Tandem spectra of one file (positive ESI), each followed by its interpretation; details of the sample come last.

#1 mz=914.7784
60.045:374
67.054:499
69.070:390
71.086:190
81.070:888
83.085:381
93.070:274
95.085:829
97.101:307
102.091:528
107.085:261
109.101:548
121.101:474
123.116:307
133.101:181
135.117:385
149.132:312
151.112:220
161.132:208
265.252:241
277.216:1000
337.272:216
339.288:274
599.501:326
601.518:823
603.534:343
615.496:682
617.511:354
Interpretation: The ion is C57H104NO7+. Likely class: Glycerolipids. RT = 23.2 min CE 27.5.
Peak formulas, by exact mass: m/z 67.054 C5H7+ | m/z 69.070 C5H9+ | m/z 71.086 C5H11+ | m/z 81.070 C6H9+ | m/z 83.085 C6H11+ | m/z 93.070 C7H9+ | m/z 95.085 C7H11+ | m/z 97.101 C7H13+ | m/z 107.085 C8H11+ | m/z 109.101 C8H13+ | m/z 121.101 C9H13+ | m/z 123.116 C9H15+ | m/z 133.101 C10H13+ | m/z 135.117 C10H15+ | m/z 149.132 C11H17+ | m/z 151.112 C10H15O+ | m/z 161.132 C12H17+ | m/z 265.252 C18H33O+ | m/z 277.216 C18H29O2+ | m/z 339.288 C21H39O3+ | m/z 599.501 C39H67O4+ | m/z 601.518 C39H69O4+ | m/z 603.534 C39H71O4+ | m/z 615.496 C39H67O5+ | m/z 617.511 C39H69O5+

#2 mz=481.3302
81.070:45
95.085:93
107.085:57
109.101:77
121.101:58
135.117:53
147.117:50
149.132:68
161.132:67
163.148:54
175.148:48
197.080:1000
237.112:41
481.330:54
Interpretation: Ion C31H45O4+; neutral C31H44O4, RDBE 10; structure open. RT = 23.2 min CE 27.5.
Peak formulas, by exact mass: m/z 81.070 C6H9+ | m/z 95.085 C7H11+ | m/z 107.085 C8H11+ | m/z 109.101 C8H13+ | m/z 121.101 C9H13+ | m/z 135.117 C10H15+ | m/z 147.117 C11H15+ | m/z 149.132 C11H17+ | m/z 161.132 C12H17+ | m/z 163.148 C12H19+ | m/z 175.148 C13H19+ | m/z 197.080 C10H13O4+ | m/z 237.112 C13H17O4+ | m/z 481.330 precursor

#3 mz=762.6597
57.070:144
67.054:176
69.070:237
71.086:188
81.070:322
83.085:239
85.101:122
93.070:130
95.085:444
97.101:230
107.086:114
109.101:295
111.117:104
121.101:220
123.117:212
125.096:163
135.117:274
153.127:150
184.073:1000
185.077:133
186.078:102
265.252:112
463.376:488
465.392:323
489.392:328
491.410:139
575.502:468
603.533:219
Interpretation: Level 3: TG 44:3 | C47H84O6 | [M+NH4]+. RT = 23.2 min CE 27.5.
Peak formulas, by exact mass: m/z 57.070 C4H9+ | m/z 67.054 C5H7+ | m/z 69.070 C5H9+ | m/z 71.086 C5H11+ | m/z 81.070 C6H9+ | m/z 83.085 C6H11+ | m/z 85.101 C6H13+ | m/z 93.070 C7H9+ | m/z 95.085 C7H11+ | m/z 97.101 C7H13+ | m/z 107.086 C8H11+ | m/z 109.101 C8H13+ | m/z 111.117 C8H15+ | m/z 121.101 C9H13+ | m/z 123.117 C9H15+ | m/z 125.096 C8H13O+ | m/z 135.117 C10H15+ | m/z 153.127 C10H17O+ | m/z 265.252 C18H33O+ | m/z 463.376 C29H51O4+ | m/z 465.392 C29H53O4+ | m/z 489.392 C31H53O4+ | m/z 491.410 C31H55O4+ | m/z 575.502 C37H67O4+ (C10H21NO2 lost) | m/z 603.533 C39H71O4+ (C8H17NO2 lost)

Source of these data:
Mass spectrometer: Thermo Q Exactive Orbitrap
Sample: run type: pooled QC; method: positive mode; genotype: CHCHD10 S55L Het; sample source: Heart; treatment: Control Diet
Dataset: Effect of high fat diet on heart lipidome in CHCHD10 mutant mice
